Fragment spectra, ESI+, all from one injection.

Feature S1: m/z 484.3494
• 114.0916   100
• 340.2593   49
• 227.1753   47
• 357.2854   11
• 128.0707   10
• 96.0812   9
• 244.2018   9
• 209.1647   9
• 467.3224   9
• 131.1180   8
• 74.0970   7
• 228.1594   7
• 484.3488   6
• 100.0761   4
Ion C24H46N5O5+, likely [M+H]+ of C24H45N5O5; structure open. (p = 0.92). Retention time: 3.2 min.
Ranked candidates for C24H45N5O5 [M+H]+: NC(=O)CCCCCNC(=O)CCCCCNC(=O)CCCCCNC(=O)CCCCC(N)=O (in silico): 19%; not listed: 81%
Peak assignments: 484.3488 = C24H46N5O5+ (precursor); 228.1594 = C12H22NO3+; 227.1753 = C12H23N2O2+; 209.1647 = C12H21N2O+; 131.1180 = C6H15N2O+; 128.0707 = C6H10NO2+; 114.0916 = C6H12NO+; 100.0761 = C5H10NO+; 96.0812 = C6H10N+; 74.0970 = C4H12N+

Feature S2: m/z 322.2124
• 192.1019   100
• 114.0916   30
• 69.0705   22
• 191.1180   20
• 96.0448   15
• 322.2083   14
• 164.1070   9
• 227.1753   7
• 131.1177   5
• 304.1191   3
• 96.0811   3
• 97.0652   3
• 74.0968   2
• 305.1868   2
Ion formula C17H28N3O3+; adduct and structure open. (p = 0.98). Retention time: 3.2 min.
Peak assignments: 227.1753 = C12H23N2O2+ (C5H5NO lost); 192.1019 = C11H14NO2+; 191.1180 = C11H15N2O+; 164.1070 = C10H14NO+; 131.1177 = C6H15N2O+; 114.0916 = C6H12NO+; 96.0448 = C5H6NO+; 69.0705 = C5H9+

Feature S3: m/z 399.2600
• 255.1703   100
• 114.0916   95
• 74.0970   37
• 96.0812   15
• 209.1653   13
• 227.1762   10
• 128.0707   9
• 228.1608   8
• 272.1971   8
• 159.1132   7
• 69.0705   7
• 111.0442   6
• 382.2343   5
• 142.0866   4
Ion formula C19H35N4O5+; adduct and structure open. (p = 0.93). Retention time: 3.2 min.
Peak assignments: 382.2343 = C19H32N3O5+ (NH3 lost); 272.1971 = C13H26N3O3+; 255.1703 = C13H23N2O3+; 228.1608 = C12H22NO3+; 227.1762 = C12H23N2O2+; 209.1653 = C12H21N2O+; 159.1132 = C7H15N2O2+; 142.0866 = C7H12NO2+; 128.0707 = C6H10NO2+; 114.0916 = C6H12NO+; 111.0442 = C6H7O2+; 96.0812 = C6H10N+; 74.0970 = C4H12N+; 69.0705 = C5H9+

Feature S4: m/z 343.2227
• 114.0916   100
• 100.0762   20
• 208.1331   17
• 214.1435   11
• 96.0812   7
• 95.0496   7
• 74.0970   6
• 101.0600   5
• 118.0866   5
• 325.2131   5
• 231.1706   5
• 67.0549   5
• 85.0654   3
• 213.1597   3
Ion C17H31N2O5+, likely [M+H]+ of C17H30N2O5; structure open. Class: Fatty Acyls. (p = 0.96). Retention time: 3.3 min.
Peak assignments: 325.2131 = C17H29N2O4+ (H2O lost); 231.1706 = C11H23N2O3+; 214.1435 = C11H20NO3+; 208.1331 = C12H18NO2+; 118.0866 = C5H12NO2+; 114.0916 = C6H12NO+; 101.0600 = C5H9O2+; 100.0762 = C5H10NO+; 96.0812 = C6H10N+; 95.0496 = C6H7O+; 74.0970 = C4H12N+; 67.0549 = C5H7+

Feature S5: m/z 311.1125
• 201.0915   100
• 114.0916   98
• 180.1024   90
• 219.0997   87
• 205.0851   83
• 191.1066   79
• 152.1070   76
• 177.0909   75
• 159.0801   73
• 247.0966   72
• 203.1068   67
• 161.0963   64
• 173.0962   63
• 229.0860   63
Ion formula C15H19O7+; adduct and structure open. (p = 0.99). Retention time: 3.3 min.
Ranked candidates for C15H18O7 [M+H]+: CC1CC2OC3C(=O)OC4CC13C2(O)C1(C)COC(=O)C41O: 7%; CC1C2CC3(O)C14CC(OC(=O)C4O2)C1(O)C(=O)OCC13C: 4%; not listed: 89%
Peak assignments: 247.0966 = C14H15O4+ (CH2O2 + H2O lost); 229.0860 = C14H13O3+ (CH6O4 lost); 203.1068 = C13H15O2+; 201.0915 = C13H13O2+; 191.1066 = C12H15O2+; 177.0909 = C11H13O2+; 173.0962 = C12H13O+; 161.0963 = C11H13O+; 159.0801 = C11H11O+

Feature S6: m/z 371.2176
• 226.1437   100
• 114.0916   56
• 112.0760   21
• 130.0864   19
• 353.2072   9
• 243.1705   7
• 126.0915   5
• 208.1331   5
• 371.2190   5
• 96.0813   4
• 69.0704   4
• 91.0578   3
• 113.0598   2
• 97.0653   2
Ion formula C18H31N2O6+; adduct and structure open. (p = 0.99). Retention time: 3.3 min.
Peak assignments: 371.2190 = C18H31N2O6+ (precursor); 243.1705 = C12H23N2O3+; 226.1437 = C12H20NO3+; 208.1331 = C12H18NO2+; 130.0864 = C6H12NO2+; 126.0915 = C7H12NO+; 114.0916 = C6H12NO+; 112.0760 = C6H10NO+

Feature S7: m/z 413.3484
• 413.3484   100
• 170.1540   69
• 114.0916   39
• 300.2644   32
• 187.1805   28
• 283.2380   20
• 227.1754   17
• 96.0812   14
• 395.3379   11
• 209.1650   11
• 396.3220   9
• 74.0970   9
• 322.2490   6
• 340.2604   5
Ion C22H45N4O3+, likely [M+H]+ of C22H44N4O3; structure open. (p = 0.99). Retention time: 3.3 min.
Ranked candidates for C22H44N4O3 [M+H]+: CCCCNC(=O)CCCCCNC(=O)CCCCCNC(=O)CCCCCN (in silico): 11%; not listed: 89%
Peak assignments: 413.3484 = C22H45N4O3+ (precursor); 340.2604 = C18H34N3O3+ (C4H11N lost); 227.1754 = C12H23N2O2+; 209.1650 = C12H21N2O+; 187.1805 = C10H23N2O+; 170.1540 = C10H20NO+; 114.0916 = C6H12NO+; 96.0812 = C6H10N+; 74.0970 = C4H12N+

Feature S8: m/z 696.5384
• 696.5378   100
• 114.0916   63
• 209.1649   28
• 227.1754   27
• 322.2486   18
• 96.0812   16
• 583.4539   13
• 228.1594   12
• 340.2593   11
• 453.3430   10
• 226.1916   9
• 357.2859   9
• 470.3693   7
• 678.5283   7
Ion C36H70N7O6+, likely [M+H]+ of C36H69N7O6; structure open. (p = 0.93). Retention time: 3.4 min.
Ranked candidates: NCCCCCC(=O)NCCCCCC(=O)NCCCCCC(=O)NCCCCCC(=O)NCCCCCC(=O)NCCCCCC(N)=O as [M+H]+ (in silico): 19%; O=C1CCCCCNC(=O)CCCCCNC(=O)CCCCCNC(=O)CCCCCNC(=O)CCCCCNC(=O)CCCCCN1 as [M+NH4]+: 3%; not listed: 78%
Peak assignments: 696.5378 = C36H70N7O6+ (precursor); 678.5283 = C36H68N7O5+ (H2O lost); 453.3430 = C22H43N7O3+•; 340.2593 = C16H32N6O2+•; 322.2486 = C16H30N6O+•; 228.1594 = C12H22NO3+; 227.1754 = C12H23N2O2+; 226.1916 = C12H24N3O+; 209.1649 = C12H21N2O+; 114.0916 = C6H12NO+; 96.0812 = C6H10N+

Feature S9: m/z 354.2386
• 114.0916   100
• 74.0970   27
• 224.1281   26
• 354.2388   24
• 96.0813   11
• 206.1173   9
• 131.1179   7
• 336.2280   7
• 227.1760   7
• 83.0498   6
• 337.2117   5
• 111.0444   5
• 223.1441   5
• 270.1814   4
Ion formula C18H32N3O4+; adduct and structure open. (p = 0.99). Retention time: 3.4 min.
Peak assignments: 354.2388 = C18H32N3O4+ (precursor); 270.1814 = C13H24N3O3+ (C5H8O lost); 227.1760 = C12H23N2O2+; 224.1281 = C12H18NO3+; 223.1441 = C12H19N2O2+; 206.1173 = C12H16NO2+; 131.1179 = C6H15N2O+; 114.0916 = C6H12NO+; 111.0444 = C6H7O2+; 96.0813 = C6H10N+; 83.0498 = C5H7O+; 74.0970 = C4H12N+

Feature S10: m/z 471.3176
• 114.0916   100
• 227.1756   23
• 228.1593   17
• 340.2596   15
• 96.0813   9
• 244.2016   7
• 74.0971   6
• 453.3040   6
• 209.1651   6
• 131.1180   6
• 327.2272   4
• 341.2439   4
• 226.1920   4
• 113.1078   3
Ion C23H43N4O6+, likely [M+H]+ of C23H42N4O6; structure open. Class: Fatty Acyls. (p = 0.90). Retention time: 3.4 min.
Ranked candidates for C23H42N4O6 [M+H]+: NC(=O)CCCCCNC(=O)CCCCCNC(=O)CCCCCNC(=O)CCCC(=O)O (in silico): 10%; not listed: 90%
Peak assignments: 228.1593 = C12H22NO3+; 227.1756 = C12H23N2O2+; 209.1651 = C12H21N2O+; 131.1180 = C6H15N2O+; 114.0916 = C6H12NO+; 96.0813 = C6H10N+; 74.0971 = C4H12N+

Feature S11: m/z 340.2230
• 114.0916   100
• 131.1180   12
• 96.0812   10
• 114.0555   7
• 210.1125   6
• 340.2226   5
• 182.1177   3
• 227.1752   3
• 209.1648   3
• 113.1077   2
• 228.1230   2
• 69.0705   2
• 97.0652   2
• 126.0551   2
Ion formula C17H30N3O4+; adduct and structure open. (p = 0.91). Retention time: 3.7 min.
Peak assignments: 340.2226 = C17H30N3O4+ (precursor); 210.1125 = C11H16NO3+; 131.1180 = C6H15N2O+; 114.0916 = C6H12NO+; 114.0555 = C5H8NO2+; 96.0812 = C6H10N+

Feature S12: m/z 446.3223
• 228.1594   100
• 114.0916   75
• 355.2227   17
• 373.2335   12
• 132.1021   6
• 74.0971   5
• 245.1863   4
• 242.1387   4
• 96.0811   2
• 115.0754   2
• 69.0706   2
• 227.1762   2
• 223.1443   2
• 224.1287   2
Ion C22H44N3O6+, likely [M+NH4]+ of C22H40N2O6; structure open. (p = 0.95). Retention time: 3.8 min.
Ranked candidates for C22H40N2O6 [M+NH4]+: CC(C)(C)OC(=O)CCCCC(=O)NCCCCCC(=O)NCCCCCC(=O)O (in silico): 14%; not listed: 86%
Peak assignments: 245.1863 = C12H25N2O3+; 228.1594 = C12H22NO3+; 132.1021 = C6H14NO2+; 114.0916 = C6H12NO+; 74.0971 = C4H12N+

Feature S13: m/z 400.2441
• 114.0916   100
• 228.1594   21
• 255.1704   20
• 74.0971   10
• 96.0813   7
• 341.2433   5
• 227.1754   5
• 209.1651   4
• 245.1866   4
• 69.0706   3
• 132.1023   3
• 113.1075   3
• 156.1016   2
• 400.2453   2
Ion formula C19H34N3O6+; adduct and structure open. This ion alone may not settle the call. (p = 0.96). Retention time: 3.8 min.
Peak assignments: 400.2453 = C19H34N3O6+ (precursor); 255.1704 = C13H23N2O3+; 245.1866 = C12H25N2O3+; 228.1594 = C12H22NO3+; 227.1754 = C12H23N2O2+; 209.1651 = C12H21N2O+; 114.0916 = C6H12NO+; 96.0813 = C6H10N+; 74.0971 = C4H12N+

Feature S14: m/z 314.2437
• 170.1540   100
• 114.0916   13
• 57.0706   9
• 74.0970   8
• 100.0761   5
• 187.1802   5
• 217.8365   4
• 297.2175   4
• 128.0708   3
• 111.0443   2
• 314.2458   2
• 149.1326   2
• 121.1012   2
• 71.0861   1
Ion formula C16H32N3O3+; adduct and structure open. (p = 0.93). Retention time: 3.9 min.
Peak assignments: 314.2458 = C16H32N3O3+ (precursor); 187.1802 = C10H23N2O+; 170.1540 = C10H20NO+; 114.0916 = C6H12NO+; 100.0761 = C5H10NO+; 74.0970 = C4H12N+; 57.0706 = C4H9+

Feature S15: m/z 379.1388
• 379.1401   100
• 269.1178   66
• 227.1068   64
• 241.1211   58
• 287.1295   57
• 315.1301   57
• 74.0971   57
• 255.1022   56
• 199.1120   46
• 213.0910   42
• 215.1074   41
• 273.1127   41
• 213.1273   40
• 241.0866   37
Ion C19H23O8+, likely [M+H]+ of C19H22O8; structure open. (p = 0.92). Retention time: 3.9 min.
Peak assignments: 379.1401 = C19H23O8+ (precursor); 287.1295 = C17H19O4+ (C2H4O4 lost); 273.1127 = C16H17O4+; 269.1178 = C17H17O3+; 255.1022 = C16H15O3+; 241.0866 = C15H13O3+; 227.1068 = C15H15O2+; 215.1074 = C14H15O2+; 213.1273 = C15H17O+; 213.0910 = C14H13O2+; 199.1120 = C14H15O+

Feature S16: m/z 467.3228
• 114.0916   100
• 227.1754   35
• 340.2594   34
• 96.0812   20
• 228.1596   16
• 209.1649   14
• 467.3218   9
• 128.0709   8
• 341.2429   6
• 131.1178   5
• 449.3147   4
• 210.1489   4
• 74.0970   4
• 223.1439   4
Ion formula C24H43N4O5+; adduct and structure open. (p = 0.96). Retention time: 3.9 min.
Peak assignments: 467.3218 = C24H43N4O5+ (precursor); 449.3147 = C24H41N4O4+ (H2O lost); 228.1596 = C12H22NO3+; 227.1754 = C12H23N2O2+; 209.1649 = C12H21N2O+; 131.1178 = C6H15N2O+; 128.0709 = C6H10NO2+; 114.0916 = C6H12NO+; 96.0812 = C6H10N+

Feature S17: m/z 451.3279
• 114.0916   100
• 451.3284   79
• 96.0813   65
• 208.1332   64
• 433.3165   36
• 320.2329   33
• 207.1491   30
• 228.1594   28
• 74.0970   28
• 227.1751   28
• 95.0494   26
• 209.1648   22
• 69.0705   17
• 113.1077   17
Ion formula C24H43N4O4+; adduct and structure open. (p = 0.99). Retention time: 3.9 min.
Ranked candidates for C24H42N4O4 [M+H]+: O=C1CCCCCNC(=O)CCCCCNC(=O)CCCCCNC(=O)CCC=CCN1 (in silico): 10%; not listed: 90%
Peak assignments: 451.3284 = C24H43N4O4+ (precursor); 228.1594 = C12H22NO3+; 209.1648 = C12H21N2O+; 208.1332 = C12H18NO2+; 207.1491 = C12H19N2O+; 114.0916 = C6H12NO+; 113.1077 = C6H13N2+; 96.0813 = C6H10N+; 95.0494 = C6H7O+; 74.0970 = C4H12N+; 69.0705 = C5H9+

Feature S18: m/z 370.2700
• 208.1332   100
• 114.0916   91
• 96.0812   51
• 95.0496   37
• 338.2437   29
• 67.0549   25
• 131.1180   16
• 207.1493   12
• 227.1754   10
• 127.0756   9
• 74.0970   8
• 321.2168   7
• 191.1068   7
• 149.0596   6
Ion C19H36N3O4+, likely [M+H]+ of C19H35N3O4; structure open. (p = 0.93). Retention time: 4.0 min.
Peak assignments: 227.1754 = C12H23N2O2+; 208.1332 = C12H18NO2+; 207.1493 = C12H19N2O+; 191.1068 = C12H15O2+; 149.0596 = C9H9O2+; 131.1180 = C6H15N2O+; 127.0756 = C7H11O2+; 114.0916 = C6H12NO+; 96.0812 = C6H10N+; 95.0496 = C6H7O+; 74.0970 = C4H12N+; 67.0549 = C5H7+

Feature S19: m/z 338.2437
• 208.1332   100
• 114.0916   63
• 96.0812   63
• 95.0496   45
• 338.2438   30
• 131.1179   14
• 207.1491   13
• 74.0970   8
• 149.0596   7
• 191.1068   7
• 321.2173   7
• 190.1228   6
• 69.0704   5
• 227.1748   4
Ion formula C18H32N3O3+; adduct and structure open. (p = 1.00). Retention time: 4.0 min.
Peak assignments: 338.2438 = C18H32N3O3+ (precursor); 208.1332 = C12H18NO2+; 207.1491 = C12H19N2O+; 191.1068 = C12H15O2+; 190.1228 = C12H16NO+; 149.0596 = C9H9O2+; 131.1179 = C6H15N2O+; 114.0916 = C6H12NO+; 96.0812 = C6H10N+; 95.0496 = C6H7O+; 74.0970 = C4H12N+; 69.0704 = C5H9+

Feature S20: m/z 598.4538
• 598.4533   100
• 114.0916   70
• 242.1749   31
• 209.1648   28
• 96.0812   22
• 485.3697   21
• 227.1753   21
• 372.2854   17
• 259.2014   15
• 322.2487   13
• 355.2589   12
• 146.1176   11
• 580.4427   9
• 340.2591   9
Ion C31H60N5O6+, likely [M+H]+ of C31H59N5O6; structure open. (p = 0.99). Retention time: 4.0 min.
Ranked candidates for C31H59N5O6 [M+H]+: COC(=O)CCCCCNC(=O)CCCCCNC(=O)CCCCCNC(=O)CCCCCNC(=O)CCCCCN (in silico): 18%; not listed: 82%
Peak assignments: 598.4533 = C31H60N5O6+ (precursor); 355.2589 = C17H33N5O3+•; 227.1753 = C12H23N2O2+; 209.1648 = C12H21N2O+; 146.1176 = C7H16NO2+; 114.0916 = C6H12NO+; 96.0812 = C6H10N+

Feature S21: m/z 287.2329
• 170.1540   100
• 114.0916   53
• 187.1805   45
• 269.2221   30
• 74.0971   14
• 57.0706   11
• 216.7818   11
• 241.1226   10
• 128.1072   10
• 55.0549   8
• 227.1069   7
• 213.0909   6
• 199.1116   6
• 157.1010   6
Ion formula C15H31N2O3+; adduct and structure open. (p = 0.99). Retention time: 4.0 min.
Peak assignments: 187.1805 = C10H23N2O+; 170.1540 = C10H20NO+; 157.1010 = C12H13+; 128.1072 = C7H14NO+; 114.0916 = C6H12NO+; 74.0971 = C4H12N+; 57.0706 = C4H9+; 55.0549 = C4H7+

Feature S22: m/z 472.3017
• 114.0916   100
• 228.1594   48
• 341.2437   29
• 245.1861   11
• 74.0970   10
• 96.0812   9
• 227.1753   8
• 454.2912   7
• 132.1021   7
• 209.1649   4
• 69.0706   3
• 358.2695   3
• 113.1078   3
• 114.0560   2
Ion C23H42N3O7+, likely [M+H]+ of C23H41N3O7; structure open. (p = 0.92). Retention time: 4.0 min.
Peak assignments: 341.2437 = C18H33N2O4+; 245.1861 = C12H25N2O3+; 228.1594 = C12H22NO3+; 227.1753 = C12H23N2O2+; 132.1021 = C6H14NO2+; 114.0916 = C6H12NO+; 96.0812 = C6H10N+; 74.0970 = C4H12N+

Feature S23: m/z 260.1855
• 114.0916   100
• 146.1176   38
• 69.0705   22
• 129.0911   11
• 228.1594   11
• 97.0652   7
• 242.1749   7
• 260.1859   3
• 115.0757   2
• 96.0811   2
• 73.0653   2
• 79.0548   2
Ion formula C13H26NO4+; adduct and structure open. Class: Fatty Acyls. (p = 1.00). Retention time: 4.1 min.
Peak assignments: 260.1859 = C13H26NO4+ (precursor); 228.1594 = C12H22NO3+ (CH4O lost); 146.1176 = C7H16NO2+; 129.0911 = C7H13O2+; 114.0916 = C6H12NO+; 97.0652 = C6H9O+; 69.0705 = C5H9+

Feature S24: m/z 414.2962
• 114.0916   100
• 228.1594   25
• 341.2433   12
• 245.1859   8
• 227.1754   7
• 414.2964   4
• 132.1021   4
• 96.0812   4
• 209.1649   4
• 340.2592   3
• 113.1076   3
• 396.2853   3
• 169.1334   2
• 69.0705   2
Ion C21H40N3O5+, likely [M+H]+ of C21H39N3O5; structure open. Class: Fatty Acyls. (p = 0.96). Retention time: 4.2 min.
Ranked candidates for C21H39N3O5 [M+H]+: CCC(=O)NCCCCCC(=O)NCCCCCC(=O)NCCCCCC(=O)O (in silico): 19%; not listed: 81%
Peak assignments: 414.2964 = C21H40N3O5+ (precursor); 245.1859 = C12H25N2O3+; 228.1594 = C12H22NO3+; 227.1754 = C12H23N2O2+; 114.0916 = C6H12NO+

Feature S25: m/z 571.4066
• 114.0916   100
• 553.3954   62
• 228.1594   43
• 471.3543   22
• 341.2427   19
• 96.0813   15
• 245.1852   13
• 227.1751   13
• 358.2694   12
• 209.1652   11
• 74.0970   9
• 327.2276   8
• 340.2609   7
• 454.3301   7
Ion C29H55N4O7+, likely [M+H]+ of C29H54N4O7; structure open. (p = 0.95). Retention time: 4.3 min.
Ranked candidates for C29H54N4O7 [M+H]+: CC(C)(C)OC(=O)NCCCCCC(=O)NCCCCCC(=O)NCCCCCC(=O)NCCCCCC(=O)O: 43%; not listed: 57%
Peak assignments: 471.3543 = C24H47N4O5+; 340.2609 = C18H34N3O3+; 228.1594 = C12H22NO3+; 209.1652 = C12H21N2O+; 114.0916 = C6H12NO+; 96.0813 = C6H10N+; 74.0970 = C4H12N+

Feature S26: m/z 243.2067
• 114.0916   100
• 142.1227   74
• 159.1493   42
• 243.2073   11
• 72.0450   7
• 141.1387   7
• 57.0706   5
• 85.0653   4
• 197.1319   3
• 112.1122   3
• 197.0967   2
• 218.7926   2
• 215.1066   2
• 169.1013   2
Ion C13H27N2O2+, likely [M+H]+ of C13H26N2O2; structure open. (p = 0.97). Retention time: 4.4 min.
Peak assignments: 243.2073 = C13H27N2O2+ (precursor); 159.1493 = C8H19N2O+ (C5H8O lost); 142.1227 = C8H16NO+; 141.1387 = C8H17N2+; 114.0916 = C6H12NO+; 85.0653 = C5H9O+; 72.0450 = C3H6NO+; 57.0706 = C4H9+

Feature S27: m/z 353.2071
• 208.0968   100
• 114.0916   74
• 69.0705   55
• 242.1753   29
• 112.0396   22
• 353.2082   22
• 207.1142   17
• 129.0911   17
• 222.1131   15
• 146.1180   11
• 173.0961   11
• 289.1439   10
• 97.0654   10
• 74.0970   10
Ion C18H29N2O5+, likely [M+H]+ of C18H28N2O5; structure open. (p = 0.93). Retention time: 4.4 min.
Peak assignments: 353.2082 = C18H29N2O5+ (precursor); 289.1439 = C17H21O4+ (CH8N2O lost); 242.1753 = C13H24NO3+; 222.1131 = C12H16NO3+; 208.0968 = C11H14NO3+; 207.1142 = C11H15N2O2+; 173.0961 = C12H13O+; 146.1180 = C7H16NO2+; 129.0911 = C7H13O2+; 114.0916 = C6H12NO+; 112.0396 = C5H6NO2+; 97.0654 = C6H9O+; 74.0970 = C4H12N+; 69.0705 = C5H9+

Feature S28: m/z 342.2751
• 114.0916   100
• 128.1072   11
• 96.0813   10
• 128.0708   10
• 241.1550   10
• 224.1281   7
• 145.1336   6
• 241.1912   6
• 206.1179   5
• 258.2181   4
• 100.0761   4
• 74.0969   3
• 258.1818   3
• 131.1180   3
Ion C18H36N3O3+, likely [M+H]+ of C18H35N3O3; structure open. (p = 0.96). Retention time: 4.4 min.
Peak assignments: 258.2181 = C13H28N3O2+ (C5H8O lost); 241.1912 = C13H25N2O2+; 241.1550 = C12H21N2O3+; 145.1336 = C7H17N2O+; 128.1072 = C7H14NO+; 128.0708 = C6H10NO2+; 114.0916 = C6H12NO+; 96.0813 = C6H10N+

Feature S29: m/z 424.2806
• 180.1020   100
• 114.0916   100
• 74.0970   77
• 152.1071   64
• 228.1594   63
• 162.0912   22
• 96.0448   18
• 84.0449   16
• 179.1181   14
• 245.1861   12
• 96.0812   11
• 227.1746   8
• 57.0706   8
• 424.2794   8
Ion formula C22H38N3O5+; adduct and structure open. (p = 0.96). Retention time: 4.6 min.
Peak assignments: 424.2794 = C22H38N3O5+ (precursor); 245.1861 = C12H25N2O3+; 228.1594 = C12H22NO3+; 180.1020 = C10H14NO2+; 179.1181 = C10H15N2O+; 162.0912 = C10H12NO+; 152.1071 = C9H14NO+; 114.0916 = C6H12NO+; 96.0812 = C6H10N+; 96.0448 = C5H6NO+; 84.0449 = C4H6NO+; 74.0970 = C4H12N+; 57.0706 = C4H9+

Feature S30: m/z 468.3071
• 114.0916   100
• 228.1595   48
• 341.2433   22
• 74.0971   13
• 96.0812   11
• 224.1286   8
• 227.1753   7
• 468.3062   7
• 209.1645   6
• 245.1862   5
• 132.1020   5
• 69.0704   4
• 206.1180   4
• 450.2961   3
Ion formula C24H42N3O6+; adduct and structure open. Possibly formed in the source. (p = 0.97). Retention time: 4.6 min.
Peak assignments: 468.3062 = C24H42N3O6+ (precursor); 245.1862 = C12H25N2O3+; 228.1595 = C12H22NO3+; 227.1753 = C12H23N2O2+; 224.1286 = C12H18NO3+; 132.1020 = C6H14NO2+; 114.0916 = C6H12NO+; 96.0812 = C6H10N+; 74.0971 = C4H12N+; 69.0704 = C5H9+

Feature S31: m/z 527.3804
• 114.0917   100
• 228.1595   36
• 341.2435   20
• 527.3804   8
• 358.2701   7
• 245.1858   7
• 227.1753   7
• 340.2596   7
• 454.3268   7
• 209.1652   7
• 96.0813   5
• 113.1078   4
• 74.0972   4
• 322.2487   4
Ion C27H51N4O6+, likely [M+H]+ of C27H50N4O6; structure open. (p = 0.98). Retention time: 4.6 min.
Ranked candidates for C27H50N4O6 [M+H]+: CCC(=O)NCCCCCC(=O)NCCCCCC(=O)NCCCCCC(=O)NCCCCCC(=O)O (in silico): 22%; not listed: 78%
Peak assignments: 527.3804 = C27H51N4O6+ (precursor); 245.1858 = C12H25N2O3+; 228.1595 = C12H22NO3+; 227.1753 = C12H23N2O2+; 209.1652 = C12H21N2O+; 114.0917 = C6H12NO+; 96.0813 = C6H10N+

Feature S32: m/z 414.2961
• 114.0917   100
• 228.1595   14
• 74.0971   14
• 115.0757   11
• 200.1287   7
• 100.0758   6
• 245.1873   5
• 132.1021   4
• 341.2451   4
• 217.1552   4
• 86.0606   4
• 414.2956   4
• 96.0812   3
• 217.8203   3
Ion C21H40N3O5+, likely [M+H]+ of C21H39N3O5; structure open. (p = 0.97). Retention time: 4.6 min.
Peak assignments: 414.2956 = C21H40N3O5+ (precursor); 245.1873 = C12H25N2O3+; 228.1595 = C12H22NO3+; 200.1287 = C10H18NO3+; 132.1021 = C6H14NO2+; 115.0757 = C6H11O2+; 114.0917 = C6H12NO+; 100.0758 = C5H10NO+; 74.0971 = C4H12N+

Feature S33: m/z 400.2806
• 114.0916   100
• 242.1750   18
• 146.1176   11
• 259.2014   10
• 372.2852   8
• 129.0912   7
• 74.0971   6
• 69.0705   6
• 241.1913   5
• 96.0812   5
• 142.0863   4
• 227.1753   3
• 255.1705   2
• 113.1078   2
Ion C20H38N3O5+, likely [M+H]+ of C20H37N3O5; structure open. (p = 0.98). Retention time: 4.6 min.
Ranked candidates for C20H37N3O5 [M+H]+: COC(=O)CCCCCNC(=O)CCCCCNC(=O)CCCCCNC=O (in silico): 17%; not listed: 83%
Peak assignments: 242.1750 = C13H24NO3+; 241.1913 = C13H25N2O2+; 146.1176 = C7H16NO2+; 129.0912 = C7H13O2+; 114.0916 = C6H12NO+; 96.0812 = C6H10N+; 74.0971 = C4H12N+; 69.0705 = C5H9+

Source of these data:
Source given for the study: environmental samples
Instrument: Q Exactive HF
Preparation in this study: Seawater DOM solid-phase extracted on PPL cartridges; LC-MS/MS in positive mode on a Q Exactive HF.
Material: seawater dissolved organic matter
Setting: ocean cast 43
Method: LC-MS/MS positive mode, Q Exactive HF
Extract: PPL solid-phase extraction
Project: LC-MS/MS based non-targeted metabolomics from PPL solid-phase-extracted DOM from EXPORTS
